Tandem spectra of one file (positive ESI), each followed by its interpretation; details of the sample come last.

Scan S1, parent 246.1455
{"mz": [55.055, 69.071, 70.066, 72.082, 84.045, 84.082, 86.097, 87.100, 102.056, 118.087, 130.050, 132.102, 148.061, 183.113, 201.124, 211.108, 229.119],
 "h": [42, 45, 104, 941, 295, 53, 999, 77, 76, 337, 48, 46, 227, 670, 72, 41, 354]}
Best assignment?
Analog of Pyroglutamylvaline (CC(C)C(NC(=O)C1CCC(=O)N1)C(=O)O); mass difference +17.0265, +H3N. 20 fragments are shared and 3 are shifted. Ion formula C10H20N3O4+. The formula is firmer than the structure. Eluted at 0.8 min.
Fragment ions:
m/z 229.119 C10H17N2O4+ (NH3 lost)
m/z 211.108 C10H15N2O3+ (H2O + NH3 lost)
m/z 201.124 C9H17N2O3+ (CH3NO lost)
m/z 183.113 C9H15N2O2+ (CH5NO2 lost)
m/z 118.087 C5H12NO2+
m/z 102.056 C4H8NO2+
m/z 86.097 C5H12N+
m/z 84.082 C5H10N+
m/z 84.045 C4H6NO+
m/z 72.082 C4H10N+
m/z 70.066 C4H8N+
m/z 69.071 C5H9+
m/z 55.055 C4H7+

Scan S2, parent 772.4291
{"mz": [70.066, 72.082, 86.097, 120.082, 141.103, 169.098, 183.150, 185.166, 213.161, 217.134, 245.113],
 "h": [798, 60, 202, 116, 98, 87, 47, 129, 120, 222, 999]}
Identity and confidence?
The ion is C38H58N7O10+. Eluted at 5.4 min.
Fragment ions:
m/z 245.113 C10H17N2O5+
m/z 217.134 C13H17N2O+
m/z 213.161 C11H21N2O2+
m/z 185.166 C10H21N2O+
m/z 183.150 C10H19N2O+
m/z 169.098 C8H13N2O2+
m/z 141.103 C7H13N2O+
m/z 120.082 C8H10N+
m/z 86.097 C5H12N+
m/z 72.082 C4H10N+
m/z 70.066 C4H8N+

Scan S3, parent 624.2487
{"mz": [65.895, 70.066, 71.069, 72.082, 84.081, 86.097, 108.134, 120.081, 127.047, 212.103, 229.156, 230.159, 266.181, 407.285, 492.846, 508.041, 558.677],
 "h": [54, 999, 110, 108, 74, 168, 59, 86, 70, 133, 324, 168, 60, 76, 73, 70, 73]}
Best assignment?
C29H39N5NaO7S+; most likely C29H39N5O7S as [M+Na]+. No structure assigned. This ion alone may not settle the call. Eluted at 6.6 min.
Fragment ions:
m/z 229.156 C11H21N2O3+
m/z 120.081 C8H10N+
m/z 86.097 C5H12N+
m/z 84.081 C5H10N+
m/z 72.082 C4H10N+
m/z 70.066 C4H8N+

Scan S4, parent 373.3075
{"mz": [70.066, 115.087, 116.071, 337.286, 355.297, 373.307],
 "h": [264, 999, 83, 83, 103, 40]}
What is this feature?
C20H41N2O4+; most likely C20H40N2O4 as [M+H]+. No structure assigned. Eluted at 8.7 min.
Fragment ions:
m/z 373.307 C20H41N2O4+ precursor
m/z 355.297 C20H39N2O3+ (H2O lost)
m/z 337.286 C20H37N2O2+ (2 H2O lost)
m/z 116.071 C5H10NO2+
m/z 115.087 C5H11N2O+
m/z 70.066 C4H8N+

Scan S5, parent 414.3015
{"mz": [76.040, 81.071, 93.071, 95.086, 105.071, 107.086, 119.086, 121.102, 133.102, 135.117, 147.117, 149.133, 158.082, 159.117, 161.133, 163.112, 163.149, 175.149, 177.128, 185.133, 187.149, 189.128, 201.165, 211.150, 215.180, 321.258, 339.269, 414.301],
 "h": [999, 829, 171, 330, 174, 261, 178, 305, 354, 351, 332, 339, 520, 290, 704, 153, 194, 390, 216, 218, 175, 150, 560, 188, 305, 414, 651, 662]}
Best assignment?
The ion is C26H40NO3+. Eluted at 8.7 min.
Fragment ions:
m/z 414.301 C26H40NO3+ precursor
m/z 339.269 C24H35O+ (C2H5NO2 lost)
m/z 321.258 C24H33+ (C2H7NO3 lost)
m/z 215.180 C16H23+
m/z 211.150 C16H19+
m/z 201.165 C15H21+
m/z 189.128 C13H17O+
m/z 187.149 C14H19+
m/z 185.133 C14H17+
m/z 177.128 C12H17O+
m/z 175.149 C13H19+
m/z 163.149 C12H19+
m/z 163.112 C11H15O+
m/z 161.133 C12H17+
m/z 159.117 C12H15+
m/z 158.082 C7H12NO3+
m/z 149.133 C11H17+
m/z 147.117 C11H15+
m/z 135.117 C10H15+
m/z 133.102 C10H13+
m/z 121.102 C9H13+
m/z 119.086 C9H11+
m/z 107.086 C8H11+
m/z 105.071 C8H9+
m/z 95.086 C7H11+
m/z 93.071 C7H9+
m/z 81.071 C6H9+
m/z 76.040 C2H6NO2+

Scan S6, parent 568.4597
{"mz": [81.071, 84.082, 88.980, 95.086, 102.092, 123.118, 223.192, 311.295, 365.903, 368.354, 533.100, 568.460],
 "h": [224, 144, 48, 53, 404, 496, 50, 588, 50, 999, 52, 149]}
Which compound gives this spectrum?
The ion is C33H62NO6+. Class: Fatty Acyls. Eluted at 11.1 min.
Fragment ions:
m/z 568.460 C33H62NO6+ precursor
m/z 368.354 C23H46NO2+
m/z 311.295 C20H39O2+
m/z 123.118 C9H15+
m/z 102.092 C5H12NO+
m/z 95.086 C7H11+
m/z 84.082 C5H10N+
m/z 81.071 C6H9+

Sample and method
Species: Akkermansia muciniphila
Mass spectrometer: Q Exactive
Sample: time: 18 h; treatment: chemical mixture added; extract: methanol-water 4:1; method: C18 reverse phase, positive ESI, Q Exactive; strain: ATCC BAA-835
Dataset: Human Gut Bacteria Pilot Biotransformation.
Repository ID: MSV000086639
